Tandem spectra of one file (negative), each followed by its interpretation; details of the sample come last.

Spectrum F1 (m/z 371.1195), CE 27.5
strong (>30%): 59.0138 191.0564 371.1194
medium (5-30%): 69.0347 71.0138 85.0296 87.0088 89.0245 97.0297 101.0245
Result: Ion C13H23O12-, likely [M-H]- of C13H24O12; structure open.

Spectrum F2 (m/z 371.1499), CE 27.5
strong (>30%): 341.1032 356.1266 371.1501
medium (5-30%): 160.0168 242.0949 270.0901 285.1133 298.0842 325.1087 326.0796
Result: Fragments: 341.1032 C19H17O6-, 325.1087 C19H17O5-, 285.1133 C17H17O4-. Ion C21H23O6-, likely [M-H]- of C21H24O6; structure open.

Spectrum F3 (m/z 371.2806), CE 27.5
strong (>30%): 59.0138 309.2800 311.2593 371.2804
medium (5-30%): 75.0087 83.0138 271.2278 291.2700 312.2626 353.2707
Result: The ion is C21H39O5-.

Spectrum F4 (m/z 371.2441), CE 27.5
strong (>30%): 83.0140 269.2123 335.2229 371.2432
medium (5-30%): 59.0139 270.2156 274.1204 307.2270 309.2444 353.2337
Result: Main product ions: 335.2229 C20H31O4-, 269.2123 C16H29O3-, 83.0140 C4H3O2-. Ion C20H35O6-, likely [M-H]- of C20H36O6; structure open.

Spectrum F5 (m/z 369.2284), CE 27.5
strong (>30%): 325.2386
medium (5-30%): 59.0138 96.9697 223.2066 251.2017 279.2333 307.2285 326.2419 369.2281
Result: Ion C20H33O6-, likely [M-H]- of C20H34O6; structure open.

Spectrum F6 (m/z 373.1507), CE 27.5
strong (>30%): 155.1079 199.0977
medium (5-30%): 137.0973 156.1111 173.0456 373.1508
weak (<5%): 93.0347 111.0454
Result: The ion is C17H25O9-. Class: Organooxygen compounds.

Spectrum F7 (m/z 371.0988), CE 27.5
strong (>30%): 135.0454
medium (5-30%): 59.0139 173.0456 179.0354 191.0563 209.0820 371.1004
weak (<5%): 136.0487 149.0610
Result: Ion C16H19O10-, likely [M-H]- of C16H20O10; structure open. Class: Organooxygen compounds.
Structure candidates for C16H20O10 [M-H]-, most likely first: O=C(O)C(Cc1ccc(O)c(O)c1)OC1CC(O)(C(=O)O)CC(O)C1O 0.07; O=C(CC(O)c1ccc(O)c(O)c1)OC1CC(O)(C(=O)O)CC(O)C1O 0.04; O=C(OC1C(O)CC(O)(C(=O)O)CC1O)C(CO)c1ccc(O)c(O)c1 (in silico) 0.03; other 0.86

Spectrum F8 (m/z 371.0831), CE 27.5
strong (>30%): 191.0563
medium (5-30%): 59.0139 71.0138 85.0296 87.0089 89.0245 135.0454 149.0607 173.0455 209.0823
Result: Level 4: C12H20O13 | [M-H]-.

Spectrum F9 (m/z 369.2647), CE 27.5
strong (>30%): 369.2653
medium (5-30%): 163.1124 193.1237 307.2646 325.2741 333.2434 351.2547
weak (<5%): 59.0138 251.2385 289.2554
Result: Peaks explained: 351.2547 C21H35O4-, 333.2434 C21H33O3-, 307.2646 C20H35O2-. The ion is C21H37O5-. Class: Fatty Acyls.

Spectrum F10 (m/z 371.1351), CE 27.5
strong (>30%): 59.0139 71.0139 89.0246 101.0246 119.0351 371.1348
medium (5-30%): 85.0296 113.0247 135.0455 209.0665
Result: Ion C17H23O9-, likely [M-H]- of C17H24O9; structure open.

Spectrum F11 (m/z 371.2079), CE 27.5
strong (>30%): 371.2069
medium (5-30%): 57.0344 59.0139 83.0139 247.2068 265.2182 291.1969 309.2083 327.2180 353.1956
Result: Ion C19H31O7-, likely [M-H]- of C19H32O7; structure open.

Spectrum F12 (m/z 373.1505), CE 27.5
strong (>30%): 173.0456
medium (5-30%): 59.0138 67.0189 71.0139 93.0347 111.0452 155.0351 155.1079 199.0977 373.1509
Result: Ion C17H25O9-, likely [M-H]- of C17H26O9; structure open. Class: Organooxygen compounds.

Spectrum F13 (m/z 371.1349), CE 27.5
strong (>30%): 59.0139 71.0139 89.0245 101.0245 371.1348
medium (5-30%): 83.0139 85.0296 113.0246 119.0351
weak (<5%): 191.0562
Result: Ion C17H23O9-, likely [M-H]- of C17H24O9; structure open.

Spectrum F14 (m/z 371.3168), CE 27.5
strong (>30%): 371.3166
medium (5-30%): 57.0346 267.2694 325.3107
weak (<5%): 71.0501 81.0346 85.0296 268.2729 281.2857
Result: The ion is C22H43O4-. Class: Fatty Acyls.

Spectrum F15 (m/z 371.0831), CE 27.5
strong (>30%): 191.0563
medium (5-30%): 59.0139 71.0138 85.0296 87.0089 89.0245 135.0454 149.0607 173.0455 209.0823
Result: Level 4: C12H20O13 | [M-H]-.

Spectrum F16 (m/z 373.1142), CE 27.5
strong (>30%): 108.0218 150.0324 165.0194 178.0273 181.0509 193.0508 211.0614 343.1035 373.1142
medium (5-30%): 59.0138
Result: Ion C16H21O10-, likely [M-H]- of C16H22O10; structure open.
Structure candidates for C16H22O10 [M-H]-, most likely first: COc1cc(C(=O)C(CO)OC2OC(CO)C(O)C(O)C2O)ccc1O (in silico) 0.18; other 0.82

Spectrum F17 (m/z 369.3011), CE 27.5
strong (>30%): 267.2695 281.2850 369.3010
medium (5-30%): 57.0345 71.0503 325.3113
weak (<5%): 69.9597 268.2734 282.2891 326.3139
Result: Assigned ions: 325.3113 C21H41O2-, 281.2850 C19H37O-, 267.2695 C18H35O-, 71.0503 C4H7O-, 57.0345 C3H5O-. Ion C22H41O4-, likely [M-H]- of C22H42O4; structure open.

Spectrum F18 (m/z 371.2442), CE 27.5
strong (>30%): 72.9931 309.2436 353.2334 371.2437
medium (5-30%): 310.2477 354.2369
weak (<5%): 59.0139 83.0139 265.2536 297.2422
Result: Ion C20H35O6-, likely [M-H]- of C20H36O6; structure open.

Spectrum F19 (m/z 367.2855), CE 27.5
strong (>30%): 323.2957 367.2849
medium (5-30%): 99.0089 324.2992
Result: Main product ions: 323.2957 C21H39O2-, 99.0089 C4H3O3-. Ion C22H39O4-, likely [M-H]- of C22H40O4; structure open.
Structure candidates for C22H40O4 [M-H]-, most likely first: Octadecyl fumarate, CCCCCCCCCCCCCCCCCCOC(=O)C=CC(=O)O 0.12; CCCCCCCCCCCCCCCCCC1OC(=O)CC1C(=O)O (in silico) 0.06; other 0.82

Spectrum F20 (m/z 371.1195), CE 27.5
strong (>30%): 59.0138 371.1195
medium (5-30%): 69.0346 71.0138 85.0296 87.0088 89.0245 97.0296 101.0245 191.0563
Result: Fragments: 89.0245 C3H5O3-, 87.0088 C3H3O3-, 71.0138 C3H3O2-, 59.0138 C2H3O2-. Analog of Lactobionic acid (O=C(O)C(O)C(O)C(OC1OC(CO)C(O)C(O)C1O)C(O)CO); mass difference +14.0157, +CH2. So [M-H]- of C13H24O12. Suggests one more CH2 (methylated form or homolog). The scaffold is a hypothesis.

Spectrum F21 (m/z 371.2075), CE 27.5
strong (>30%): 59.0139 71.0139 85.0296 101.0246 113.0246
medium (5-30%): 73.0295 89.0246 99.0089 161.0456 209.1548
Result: Ion C19H31O7-, likely [M-H]- of C19H32O7; structure open.

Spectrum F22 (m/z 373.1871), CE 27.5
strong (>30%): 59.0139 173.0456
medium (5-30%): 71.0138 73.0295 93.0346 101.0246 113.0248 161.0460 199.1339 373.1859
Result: Ion C18H29O8-, likely [M-H]- of C18H30O8; structure open.

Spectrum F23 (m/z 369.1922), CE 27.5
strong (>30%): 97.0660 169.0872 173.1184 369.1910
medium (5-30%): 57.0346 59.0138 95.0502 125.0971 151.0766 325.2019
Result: Fragment formulas: 325.2019 C18H29O5-, 173.1184 C9H17O3-, 169.0872 C9H13O3-, 151.0766 C9H11O2-, 97.0660 C6H9O-, 95.0502 C6H7O-. Ion C19H29O7-, likely [M-H]- of C19H30O7; structure open.

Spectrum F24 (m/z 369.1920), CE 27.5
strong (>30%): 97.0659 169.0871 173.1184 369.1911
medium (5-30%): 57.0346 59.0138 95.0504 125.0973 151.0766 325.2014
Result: Ion C19H29O7-, likely [M-H]- of C19H30O7; structure open.

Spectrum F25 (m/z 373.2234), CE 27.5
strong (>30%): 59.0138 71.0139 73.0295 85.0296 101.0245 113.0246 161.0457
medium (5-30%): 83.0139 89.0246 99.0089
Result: Ion C19H33O7-, likely [M-H]- of C19H34O7; structure open. Class: Prenol lipids.

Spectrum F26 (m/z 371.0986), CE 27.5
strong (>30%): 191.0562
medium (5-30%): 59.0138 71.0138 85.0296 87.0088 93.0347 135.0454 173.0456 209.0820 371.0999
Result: Ion C16H19O10-, likely [M-H]- of C16H20O10; structure open. Class: Organooxygen compounds.
Structure candidates for C16H20O10 [M-H]-, most likely first: O=C(CC(O)c1ccc(O)c(O)c1)OC1CC(O)(C(=O)O)CC(O)C1O 0.25; O=C(O)C(Cc1ccc(O)c(O)c1)OC1CC(O)(C(=O)O)CC(O)C1O 0.03; other 0.72

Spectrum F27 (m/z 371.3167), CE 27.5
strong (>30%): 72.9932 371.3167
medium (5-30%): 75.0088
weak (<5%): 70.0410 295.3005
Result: The ion is C22H43O4-. Class: Fatty Acyls.

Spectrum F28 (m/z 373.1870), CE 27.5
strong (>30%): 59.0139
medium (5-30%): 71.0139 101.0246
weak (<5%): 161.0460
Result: Ion C18H29O8-, likely [M-H]- of C18H30O8; structure open.

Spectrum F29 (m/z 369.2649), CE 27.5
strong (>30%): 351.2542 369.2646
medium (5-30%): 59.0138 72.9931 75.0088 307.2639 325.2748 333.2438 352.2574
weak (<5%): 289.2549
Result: The ion is C21H37O5-. Class: Fatty Acyls.

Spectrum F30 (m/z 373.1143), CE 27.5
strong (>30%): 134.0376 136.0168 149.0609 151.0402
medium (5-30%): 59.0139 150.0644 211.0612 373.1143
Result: Assigned ions: 151.0402 C8H7O3-, 149.0609 C9H9O2-. Ion C16H21O10-, likely [M-H]- of C16H22O10; structure open. Class: Organooxygen compounds.

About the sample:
Source given for the study: Ilex latifolia
Mass spectrometer: Q Exactive
Data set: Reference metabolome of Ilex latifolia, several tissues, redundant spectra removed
